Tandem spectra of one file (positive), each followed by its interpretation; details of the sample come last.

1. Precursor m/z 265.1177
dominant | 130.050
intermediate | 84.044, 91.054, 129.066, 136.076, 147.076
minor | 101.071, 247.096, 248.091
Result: [M+H]+, C13H16N2O4, N=C(O)CCC(N=C(O)Cc1ccccc1)C(=O)O, Phenylacetylglutamine [level 2]. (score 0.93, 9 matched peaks). Eluted at 581 s.
Fragment ions: m/z 248.091 C13H14NO4+ (NH3 lost); m/z 147.076 C5H11N2O3+ (C8H6O lost); m/z 136.076 C8H10NO+ from *N=C(O)Cc1ccccc1; m/z 130.050 C5H8NO3+ from *C(CCC(=N)O)C(=O)O; m/z 129.066 C5H9N2O2+ (C8H8O2 lost); m/z 101.071 C4H9N2O+ (C9H8O3 lost); m/z 91.054 C7H7+ benzyl/tropylium; m/z 84.044 C4H6NO+ (C9H11NO3 lost)

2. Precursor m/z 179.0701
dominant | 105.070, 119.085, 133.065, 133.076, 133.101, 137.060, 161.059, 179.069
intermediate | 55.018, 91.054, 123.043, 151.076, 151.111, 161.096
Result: Composition C10H11O3+; not identified further. Estimated probability 1.00. Eluted at 581 s.
Fragment ions: m/z 179.069 precursor; m/z 161.059 C10H9O2+ (H2O lost); m/z 151.076 C9H11O2+ (CO lost); m/z 137.060 C8H9O2+ (C2H2O lost); m/z 133.065 C9H9O+ (CH2O2 lost); m/z 123.043 C7H7O2+ (C3H4O lost); m/z 105.070 C8H9+ (C2H2O3 lost); m/z 91.054 C7H7+ (C3H4O3 lost); m/z 55.018 C3H3O+ (C7H8O2 lost)

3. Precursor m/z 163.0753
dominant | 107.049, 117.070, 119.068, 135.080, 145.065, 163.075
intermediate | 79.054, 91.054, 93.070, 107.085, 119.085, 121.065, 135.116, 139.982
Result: Composition C10H11O2+; not identified further. Estimated probability 1.00. Eluted at 583 s.
Fragment ions: m/z 163.075 precursor; m/z 145.065 C10H9O+ (H2O lost); m/z 135.080 C9H11O+ (CO lost); m/z 121.065 C8H9O+ (C2H2O lost); m/z 119.085 C9H11+ (CO2 lost); m/z 117.070 C9H9+ (CH2O2 lost); m/z 107.085 C8H11+ (C2O2 lost); m/z 107.049 C7H7O+ (C3H4O lost); m/z 93.070 C7H9+ (C3H2O2 lost); m/z 91.054 C7H7+ (C3H4O2 lost); m/z 79.054 C6H7+ (C4H4O2 lost)

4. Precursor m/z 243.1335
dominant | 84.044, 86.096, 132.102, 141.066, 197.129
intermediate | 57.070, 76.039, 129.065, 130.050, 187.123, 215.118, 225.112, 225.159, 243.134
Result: Composition C11H19N2O4+; not identified further. Estimated probability 1.00. Eluted at 583 s.
Fragment ions: m/z 243.134 precursor; m/z 197.129 C10H17N2O2+ (CH2O2 lost); m/z 141.066 C6H9N2O2+ (C5H10O2 lost); m/z 132.102 C6H14NO2+ (C5H5NO2 lost); m/z 130.050 C5H8NO3+ (C6H11NO lost); m/z 129.065 C5H9N2O2+ (C6H10O2 lost); m/z 86.096 C5H12N+ (C6H7NO4 lost); m/z 84.044 C4H6NO+ (C7H13NO3 lost); m/z 76.039 C2H6NO2+ (C9H13NO2 lost); m/z 57.070 C4H9+ (C7H10N2O4 lost)

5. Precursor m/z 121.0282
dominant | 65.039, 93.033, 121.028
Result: Composition C7H5O2+; not identified further. Estimated probability 0.97. Eluted at 585 s.
Fragment ions: m/z 121.028 precursor; m/z 93.033 C6H5O+ (CO lost); m/z 65.039 C5H5+ (C2O2 lost)

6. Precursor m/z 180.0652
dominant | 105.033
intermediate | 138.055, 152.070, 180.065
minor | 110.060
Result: Composition C9H10NO3+; not identified further. Estimated probability 1.00. Eluted at 585 s.
Fragment ions: m/z 180.065 precursor; m/z 152.070 C8H10NO2+ (CO lost); m/z 138.055 C7H8NO2+ (C2H2O lost); m/z 110.060 C6H8NO+ (C3H2O2 lost); m/z 105.033 C7H5O+ (C2H5NO2 lost)

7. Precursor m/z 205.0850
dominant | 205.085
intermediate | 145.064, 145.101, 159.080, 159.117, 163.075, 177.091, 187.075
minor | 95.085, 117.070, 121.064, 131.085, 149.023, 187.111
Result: Tentative composition C12H13O3+. Estimated probability 0.77. Eluted at 586 s.
Fragment ions: m/z 205.085 precursor; m/z 187.075 C12H11O2+ (H2O lost); m/z 177.091 C11H13O2+ (CO lost); m/z 163.075 C10H11O2+ (C2H2O lost); m/z 159.080 C11H11O+ (CH2O2 lost); m/z 149.023 C8H5O3+ (C4H8 lost); m/z 145.064 C10H9O+ (C2H4O2 lost); m/z 131.085 C10H11+ (C2H2O3 lost); m/z 121.064 C8H9O+ (C4H4O2 lost); m/z 117.070 C9H9+ (C3H4O3 lost)

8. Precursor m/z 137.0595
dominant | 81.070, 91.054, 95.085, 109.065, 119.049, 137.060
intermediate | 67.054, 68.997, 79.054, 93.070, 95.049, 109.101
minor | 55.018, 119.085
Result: Composition C8H9O2+; not identified further. Estimated probability 1.00. Eluted at 588 s.
Fragment ions: m/z 137.060 precursor; m/z 119.049 C8H7O+ (H2O lost); m/z 109.065 C7H9O+ (CO lost); m/z 95.049 C6H7O+ (C2H2O lost); m/z 93.070 C7H9+ (CO2 lost); m/z 91.054 C7H7+ (CH2O2 lost); m/z 81.070 C6H9+ (C2O2 lost); m/z 79.054 C6H7+ (C2H2O2 lost); m/z 68.997 C3HO2+ (C5H8 lost); m/z 67.054 C5H7+ (C3H2O2 lost)
Structure candidates for C8H8O2 [M+H]+, most likely first: 3-ethylcyclohexa-3,5-diene-1,2-dione, CCC1=CC=CC(=O)C1=O (10%); 4-ethylcyclohexa-3,5-diene-1,2-dione, CCC1=CC(=O)C(=O)C=C1 (6%); CC(O)=C1C=CC=CC1=O (4%); 2-hydroxy-3-methylcyclohepta-2,4,6-trien-1-one, Cc1ccccc(=O)c1O (4%); other (76%)

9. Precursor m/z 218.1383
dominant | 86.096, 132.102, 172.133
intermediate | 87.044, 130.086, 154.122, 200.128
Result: Composition C10H20NO4+; not identified further. Class: Carboxylic acids and derivatives. Estimated probability 1.00. Eluted at 589 s.
Fragment ions: m/z 200.128 C10H18NO3+ (H2O lost); m/z 172.133 C9H18NO2+ (CH2O2 lost); m/z 154.122 C9H16NO+ (CH2O2 + H2O lost); m/z 132.102 C6H14NO2+ (C4H6O2 lost); m/z 130.086 C6H12NO2+ (C4H8O2 lost); m/z 87.044 C4H7O2+ (C6H13NO2 lost); m/z 86.096 C5H12N+ (C5H8O4 lost)

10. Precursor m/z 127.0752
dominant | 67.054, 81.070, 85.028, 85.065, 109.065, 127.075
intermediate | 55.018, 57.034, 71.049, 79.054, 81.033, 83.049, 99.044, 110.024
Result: Composition C7H11O2+; not identified further. Estimated probability 1.00. Eluted at 591 s.
Fragment ions: m/z 127.075 precursor; m/z 109.065 C7H9O+ (H2O lost); m/z 99.044 C5H7O2+ (C2H4 lost); m/z 85.065 C5H9O+ (C2H2O lost); m/z 85.028 C4H5O2+ (C3H6 lost); m/z 83.049 C5H7O+ (C2H4O lost); m/z 81.070 C6H9+ (CH2O2 lost); m/z 81.033 C5H5O+ (C2H6O lost); m/z 79.054 C6H7+ (CH4O2 lost); m/z 71.049 C4H7O+ (C3H4O lost); m/z 67.054 C5H7+ (C2H4O2 lost); m/z 57.034 C3H5O+ (C4H6O lost); m/z 55.018 C3H3O+ (C4H8O lost)

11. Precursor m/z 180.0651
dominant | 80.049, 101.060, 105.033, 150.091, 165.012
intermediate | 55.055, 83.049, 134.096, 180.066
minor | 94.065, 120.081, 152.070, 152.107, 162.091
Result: Ion C9H10NO3+, likely [M+H]+ of C9H9NO3; structure open. Estimated probability 0.98. Eluted at 593 s.
Fragment ions: m/z 180.066 precursor; m/z 152.070 C8H10NO2+ (CO lost); m/z 105.033 C7H5O+ (C2H5NO2 lost); m/z 83.049 C5H7O+ (C4H3NO2 lost); m/z 80.049 C5H6N+ (C4H4O3 lost); m/z 55.055 C4H7+ (C5H3NO3 lost)
Structure candidates for C9H9NO3 [M+H]+, most likely first: Hippuric acid, O=C(O)CNC(=O)c1ccccc1 (35%); O=C(O)CNC=C1C=CC=CC1=O (4%); other (61%)

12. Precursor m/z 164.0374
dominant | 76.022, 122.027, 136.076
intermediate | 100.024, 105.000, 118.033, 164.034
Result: Neutral formula C5H9NO3S ([M+H]+); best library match N-acetyl-l-cysteine, SMILES CC(O)=NC(CS)C(=O)O. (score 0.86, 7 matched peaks). Eluted at 593 s.
Fragment ions: m/z 122.027 C3H8NO2S+ (C2H2O lost); m/z 118.033 C4H8NOS+ (CH2O2 lost); m/z 105.000 C3H5O2S+ (C2H5NO lost); m/z 76.022 C2H6NS+ (C3H4O3 lost)

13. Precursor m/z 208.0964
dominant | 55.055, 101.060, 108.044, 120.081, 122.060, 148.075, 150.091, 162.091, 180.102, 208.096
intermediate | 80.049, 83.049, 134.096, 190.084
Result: Composition C11H14NO3+; not identified further. Estimated probability 0.99. Eluted at 593 s.
Fragment ions: m/z 208.096 precursor; m/z 180.102 C10H14NO2+ (CO lost); m/z 162.091 C10H12NO+ (CH2O2 lost); m/z 150.091 C9H12NO+ (C2H2O2 lost); m/z 148.075 C9H10NO+ (C2H4O2 lost); m/z 134.096 C9H12N+ (C2H2O3 lost); m/z 122.060 C7H8NO+ (C4H6O2 lost); m/z 120.081 C8H10N+ (C3H4O3 lost); m/z 108.044 C6H6NO+ (C5H8O2 lost); m/z 101.060 C5H9O2+ (C6H5NO lost); m/z 83.049 C5H7O+ (C6H7NO2 lost); m/z 80.049 C5H6N+ (C6H8O3 lost); m/z 55.055 C4H7+ (C7H7NO3 lost)
Structure candidates, most likely first: 5-[2-formyl-5-(hydroxymethyl)pyrrol-1-yl]pentanoic acid, O=Cc1ccc(CO)n1CCCCC(=O)O as [M+H-H2O]+ (in silico) (6%); CC(C)C1C(=O)OCc2ccc(C=O)n21 as [M+H]+ (6%); CC(CC(=O)O)Cn1c(C=O)ccc1CO as [M+H-H2O]+ (in silico) (3%); other (85%)

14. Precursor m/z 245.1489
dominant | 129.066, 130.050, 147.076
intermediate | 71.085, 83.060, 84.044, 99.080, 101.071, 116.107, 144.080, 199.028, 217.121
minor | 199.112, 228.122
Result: Level 2: C11H20N2O4 | [M+H]+ | CCCCCC(=O)NC(CCC(N)=O)C(=O)O Regioisomers cannot be ruled out by MS2. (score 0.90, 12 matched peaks). Eluted at 593 s.
Fragment ions: m/z 228.122 C11H18NO4+ (NH3 lost); m/z 147.076 C5H11N2O3+ from *NC(CCC(N)=O)C(=O)O; m/z 130.050 C5H8NO3+ from *C(CCC(N)=O)C(=O)O; m/z 129.066 C5H9N2O2+ (C6H12O2 lost); m/z 116.107 C6H14NO+ from *NC(=O)CCCCC; m/z 101.071 C4H9N2O+ (C7H12O3 lost); m/z 99.080 C6H11O+ from *C(=O)CCCCC; m/z 84.044 C4H6NO+ (C7H15NO3 lost); m/z 83.060 C4H7N2+ (C7H14O4 lost); m/z 71.085 C5H11+ from *CCCCC

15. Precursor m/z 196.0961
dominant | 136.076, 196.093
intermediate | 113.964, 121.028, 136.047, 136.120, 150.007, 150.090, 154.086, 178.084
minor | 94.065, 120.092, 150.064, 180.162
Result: Composition C10H14NO3+; not identified further. Estimated probability 0.99. Eluted at 594 s.
Fragment ions: m/z 154.086 C8H12NO2+ (C2H2O lost); m/z 136.076 C8H10NO+ (C2H4O2 lost); m/z 121.028 C7H5O2+ (C3H9NO lost); m/z 94.065 C6H8N+ (C4H6O3 lost)

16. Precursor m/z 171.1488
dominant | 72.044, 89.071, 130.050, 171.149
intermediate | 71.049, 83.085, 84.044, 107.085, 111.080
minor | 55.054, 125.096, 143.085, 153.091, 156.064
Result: Ion C9H19N2O+, likely [M+H]+ of C9H18N2O; structure open. Estimated probability 0.90. Eluted at 597 s.
Fragment ions: m/z 171.149 precursor; m/z 125.096 C8H13O+ (CH6N2 lost); m/z 111.080 C7H11O+ (C2H8N2 lost); m/z 107.085 C8H11+ (CH8N2O lost); m/z 89.071 C3H9N2O+ (C6H10 lost); m/z 84.044 C4H6NO+ (C5H13N lost); m/z 83.085 C6H11+ (C3H8N2O lost); m/z 72.044 C3H6NO+ (C6H13N lost); m/z 71.049 C4H7O+ (C5H12N2 lost); m/z 55.054 C4H7+ (C5H12N2O lost)
Structure candidates for C9H18N2O [M+H]+, most likely first: 3-Cyclohexyl-1,1-dimethylurea, CN(C)C(=O)NC1CCCCC1 (11%); other (89%)

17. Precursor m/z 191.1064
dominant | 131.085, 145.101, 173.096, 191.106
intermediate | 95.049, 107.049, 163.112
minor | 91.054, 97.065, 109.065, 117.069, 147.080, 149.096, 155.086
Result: Composition C12H15O2+; not identified further. Estimated probability 1.00. Eluted at 598 s.
Fragment ions: m/z 191.106 precursor; m/z 173.096 C12H13O+ (H2O lost); m/z 163.112 C11H15O+ (CO lost); m/z 155.086 C12H11+ (2 H2O lost); m/z 149.096 C10H13O+ (C2H2O lost); m/z 147.080 C10H11O+ (C2H4O lost); m/z 145.101 C11H13+ (CH2O2 lost); m/z 131.085 C10H11+ (C2H4O2 lost); m/z 117.069 C9H9+ (C3H6O2 lost); m/z 109.065 C7H9O+ (C5H6O lost); m/z 107.049 C7H7O+ (C5H8O lost); m/z 97.065 C6H9O+ (C6H6O lost); m/z 95.049 C6H7O+ (C6H8O lost); m/z 91.054 C7H7+ (C5H8O2 lost)

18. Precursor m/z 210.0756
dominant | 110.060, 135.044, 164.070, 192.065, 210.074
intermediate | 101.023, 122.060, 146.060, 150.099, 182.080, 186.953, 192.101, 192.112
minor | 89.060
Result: Ion C10H12NO4+, likely [M+H]+ of C10H11NO4; structure open. Estimated probability 0.98. Eluted at 599 s.
Fragment ions: m/z 210.074 precursor; m/z 192.065 C10H10NO3+ (H2O lost); m/z 182.080 C9H12NO3+ (CO lost); m/z 164.070 C9H10NO2+ (CH2O2 lost); m/z 146.060 C9H8NO+ (CH2O2 + H2O lost); m/z 135.044 C8H7O2+ (C2H5NO2 lost); m/z 122.060 C7H8NO+ (C3H4O3 lost); m/z 110.060 C6H8NO+ (C4H4O3 lost); m/z 101.023 C4H5O3+ (C6H7NO lost); m/z 89.060 C4H9O2+ (C6H3NO2 lost)
Structure candidates for C10H11NO4 [M+H]+, most likely first: (4-Hydroxyanilino)-oxobutanoic acid, O=C(O)CCC(=O)Nc1ccc(O)cc1 (16%); 4-(2-amino-5-hydroxyphenyl)-4-oxobutanoic acid, Nc1ccc(O)cc1C(=O)CCC(=O)O (5%); 4-(2-hydroxyanilino)-4-oxobutanoic acid, O=C(O)CCC(=O)Nc1ccccc1O (4%); 4-(5-amino-2-hydroxyphenyl)-4-oxobutanoic acid, Nc1ccc(O)c(C(=O)CCC(=O)O)c1 (4%); other (71%)

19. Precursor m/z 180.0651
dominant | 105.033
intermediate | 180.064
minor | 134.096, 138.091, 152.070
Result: Composition C9H10NO3+; not identified further. Class: Benzene and substituted derivatives. Estimated probability 1.00. Eluted at 599 s.
Fragment ions: m/z 180.064 precursor; m/z 105.033 C7H5O+ (C2H5NO2 lost)

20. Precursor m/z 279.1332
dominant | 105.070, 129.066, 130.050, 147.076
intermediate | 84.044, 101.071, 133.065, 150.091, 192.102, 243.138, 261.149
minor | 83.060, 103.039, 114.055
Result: Ion C14H19N2O4+, likely [M+H]+ of C14H18N2O4; structure open. Estimated probability 0.94. Eluted at 600 s.
Fragment ions: m/z 192.102 C11H14NO2+ (C3H5NO2 lost); m/z 150.091 C9H12NO+ (C5H7NO3 lost); m/z 147.076 C5H11N2O3+ (C9H8O lost); m/z 133.065 C9H9O+ (C5H10N2O3 lost); m/z 130.050 C5H8NO3+ (C9H11NO lost); m/z 129.066 C5H9N2O2+ (C9H10O2 lost); m/z 114.055 C5H8NO2+ (C9H11NO2 lost); m/z 105.070 C8H9+ (C6H10N2O4 lost); m/z 101.071 C4H9N2O+ (C10H10O3 lost); m/z 84.044 C4H6NO+ (C10H13NO3 lost)

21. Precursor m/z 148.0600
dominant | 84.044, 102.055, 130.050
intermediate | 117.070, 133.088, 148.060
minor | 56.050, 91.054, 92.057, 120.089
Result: Level 2: glutamic acid | C5H9NO4 | [M+H]+ | NC(CCC(=O)O)C(=O)O. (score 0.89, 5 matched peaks). Eluted at 600 s.
Fragment ions: m/z 148.060 precursor; m/z 130.050 C5H8NO3+ (H2O lost); m/z 102.055 C4H8NO2+ (CH2O2 lost); m/z 84.044 C4H6NO+ (CH2O2 + H2O lost); m/z 56.050 C3H6N+ (C2H4O4 lost)

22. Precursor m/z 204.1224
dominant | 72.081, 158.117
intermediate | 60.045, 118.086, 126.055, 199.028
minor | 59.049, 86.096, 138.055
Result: Composition C9H18NO4+; not identified further. Estimated probability 1.00. Eluted at 602 s.
Fragment ions: m/z 158.117 C8H16NO2+ (CH2O2 lost); m/z 138.055 C7H8NO2+ (C2H10O2 lost); m/z 126.055 C6H8NO2+ (C3H10O2 lost); m/z 118.086 C5H12NO2+ (C4H6O2 lost); m/z 86.096 C5H12N+ (C4H6O4 lost); m/z 72.081 C4H10N+ (C5H8O4 lost); m/z 60.045 C2H6NO+ (C7H12O3 lost)

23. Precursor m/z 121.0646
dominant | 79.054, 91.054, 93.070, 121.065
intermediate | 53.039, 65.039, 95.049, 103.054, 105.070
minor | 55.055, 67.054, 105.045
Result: Composition C8H9O+; not identified further. Estimated probability 1.00. Eluted at 603 s.
Fragment ions: m/z 121.065 precursor; m/z 103.054 C8H7+ (H2O lost); m/z 95.049 C6H7O+ (C2H2 lost); m/z 93.070 C7H9+ (CO lost); m/z 91.054 C7H7+ (CH2O lost); m/z 79.054 C6H7+ (C2H2O lost); m/z 67.054 C5H7+ (C3H2O lost); m/z 65.039 C5H5+ (C3H4O lost); m/z 55.055 C4H7+ (C4H2O lost); m/z 53.039 C4H5+ (C4H4O lost)

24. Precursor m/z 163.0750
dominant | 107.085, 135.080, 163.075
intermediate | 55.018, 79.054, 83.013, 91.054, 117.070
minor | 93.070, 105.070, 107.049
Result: Composition C10H11O2+; not identified further. Estimated probability 1.00. Eluted at 604 s.
Fragment ions: m/z 163.075 precursor; m/z 135.080 C9H11O+ (CO lost); m/z 117.070 C9H9+ (CH2O2 lost); m/z 107.085 C8H11+ (C2O2 lost); m/z 107.049 C7H7O+ (C3H4O lost); m/z 105.070 C8H9+ (C2H2O2 lost); m/z 93.070 C7H9+ (C3H2O2 lost); m/z 91.054 C7H7+ (C3H4O2 lost); m/z 83.013 C4H3O2+ (C6H8 lost); m/z 79.054 C6H7+ (C4H4O2 lost); m/z 55.018 C3H3O+ (C7H8O lost)

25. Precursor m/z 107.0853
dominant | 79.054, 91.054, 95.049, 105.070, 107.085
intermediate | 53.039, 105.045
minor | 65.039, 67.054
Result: Composition C8H11+; not identified further. Estimated probability 1.00. Eluted at 605 s.
Fragment ions: m/z 107.085 precursor; m/z 91.054 C7H7+ (CH4 lost); m/z 79.054 C6H7+ (C2H4 lost); m/z 65.039 C5H5+ (C3H6 lost); m/z 53.039 C4H5+ (C4H6 lost)

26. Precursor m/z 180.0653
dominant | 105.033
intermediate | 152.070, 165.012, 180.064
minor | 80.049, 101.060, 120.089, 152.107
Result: Composition C9H10NO3+; not identified further. Possibly formed in the source. Estimated probability 1.00. Eluted at 606 s.
Fragment ions: m/z 180.064 precursor; m/z 152.070 C8H10NO2+ (CO lost); m/z 105.033 C7H5O+ (C2H5NO2 lost); m/z 80.049 C5H6N+ (C4H4O3 lost)

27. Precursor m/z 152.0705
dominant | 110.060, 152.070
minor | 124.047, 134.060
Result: Composition C8H10NO2+; not identified further. Estimated probability 1.00. Eluted at 608 s.
Fragment ions: m/z 152.070 precursor; m/z 134.060 C8H8NO+ (H2O lost); m/z 110.060 C6H8NO+ (C2H2O lost)

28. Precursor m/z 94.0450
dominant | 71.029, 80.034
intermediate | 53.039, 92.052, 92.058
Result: Unassigned. Eluted at 608 s.

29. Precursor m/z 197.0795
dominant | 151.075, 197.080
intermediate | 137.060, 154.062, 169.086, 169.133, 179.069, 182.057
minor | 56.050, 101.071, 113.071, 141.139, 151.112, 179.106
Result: Composition C10H13O4+; not identified further. Estimated probability 0.92. Eluted at 609 s.
Fragment ions: m/z 197.080 precursor; m/z 182.057 C9H10O4+•; m/z 179.069 C10H11O3+ (H2O lost); m/z 169.086 C9H13O3+ (CO lost); m/z 154.062 C8H10O3+•; m/z 151.075 C9H11O2+ (CH2O2 lost); m/z 137.060 C8H9O2+ (C2H4O2 lost)

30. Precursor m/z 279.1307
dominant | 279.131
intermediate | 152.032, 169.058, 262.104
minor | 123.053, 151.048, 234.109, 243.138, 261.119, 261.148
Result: Ion C12H20N2NaO4+, likely [M+Na]+ of C12H20N2O4; structure open. Estimated probability 0.96. Eluted at 610 s.
Fragment ions: m/z 279.131 precursor; m/z 262.104 C12H17NNaO4+ (NH3 lost); m/z 234.109 C11H17NNaO3+ (CH3NO lost); m/z 169.058 C5H10N2NaO3+ (C7H10O lost); m/z 152.032 C5H7NNaO3+ (C7H13NO lost); m/z 151.048 C5H8N2NaO2+ (C7H12O2 lost); m/z 123.053 C4H8N2NaO+ (C8H12O3 lost)
Structure candidates for C12H20N2O4 [M+Na]+, most likely first: 5-amino-2-(hept-2-enoylamino)-5-oxopentanoic acid, CCCCC=CC(=O)NC(CCC(N)=O)C(=O)O (in silico) (12%); N(2)-[(2E)-3-methylhex-2-enoyl]-glutamine, CCCC(C)=CC(=O)NC(CCC(N)=O)C(=O)O (4%); other (84%)

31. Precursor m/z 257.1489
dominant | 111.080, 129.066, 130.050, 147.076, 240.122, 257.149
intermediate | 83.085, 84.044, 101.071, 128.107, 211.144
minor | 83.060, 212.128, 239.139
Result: Ion C12H21N2O4+, likely [M+H]+ of C12H20N2O4; structure open. Estimated probability 0.74. Eluted at 611 s.
Fragment ions: m/z 257.149 precursor; m/z 240.122 C12H18NO4+ (NH3 lost); m/z 239.139 C12H19N2O3+ (H2O lost); m/z 212.128 C11H18NO3+ (CH3NO lost); m/z 211.144 C11H19N2O2+ (CH2O2 lost); m/z 147.076 C5H11N2O3+ (C7H10O lost); m/z 130.050 C5H8NO3+ (C7H13NO lost); m/z 129.066 C5H9N2O2+ (C7H12O2 lost); m/z 128.107 C7H14NO+ (C5H7NO3 lost); m/z 111.080 C7H11O+ (C5H10N2O3 lost); m/z 101.071 C4H9N2O+ (C8H12O3 lost); m/z 84.044 C4H6NO+ (C8H15NO3 lost); m/z 83.085 C6H11+ (C6H10N2O4 lost); m/z 83.060 C4H7N2+ (C8H14O4 lost)
Structure candidates for C12H20N2O4 [M+H]+, most likely first: N(2)-[(2E)-3-methylhex-2-enoyl]-glutamine, CCCC(C)=CC(=O)NC(CCC(N)=O)C(=O)O (17%); 5-amino-2-(hept-2-enoylamino)-5-oxopentanoic acid, CCCCC=CC(=O)NC(CCC(N)=O)C(=O)O (in silico) (6%); other (77%)

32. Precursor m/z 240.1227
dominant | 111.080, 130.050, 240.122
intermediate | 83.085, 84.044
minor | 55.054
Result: Composition C12H18NO4+; not identified further. Estimated probability 1.00. Eluted at 612 s.
Fragment ions: m/z 240.122 precursor; m/z 130.050 C5H8NO3+ (C7H10O lost); m/z 111.080 C7H11O+ (C5H7NO3 lost); m/z 84.044 C4H6NO+ (C8H12O3 lost); m/z 83.085 C6H11+ (C6H7NO4 lost); m/z 55.054 C4H7+ (C8H11NO4 lost)

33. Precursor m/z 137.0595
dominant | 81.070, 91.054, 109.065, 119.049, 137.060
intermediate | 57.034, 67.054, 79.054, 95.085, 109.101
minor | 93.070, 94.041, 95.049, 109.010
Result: Composition C8H9O2+; not identified further. Estimated probability 1.00. Eluted at 612 s.
Fragment ions: m/z 137.060 precursor; m/z 119.049 C8H7O+ (H2O lost); m/z 109.065 C7H9O+ (CO lost); m/z 95.049 C6H7O+ (C2H2O lost); m/z 93.070 C7H9+ (CO2 lost); m/z 91.054 C7H7+ (CH2O2 lost); m/z 81.070 C6H9+ (C2O2 lost); m/z 79.054 C6H7+ (C2H2O2 lost); m/z 67.054 C5H7+ (C3H2O2 lost); m/z 57.034 C3H5O+ (C5H4O lost)

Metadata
Sample origin: Homo sapiens
Material: urine
Treatment: nonsmokers
Method: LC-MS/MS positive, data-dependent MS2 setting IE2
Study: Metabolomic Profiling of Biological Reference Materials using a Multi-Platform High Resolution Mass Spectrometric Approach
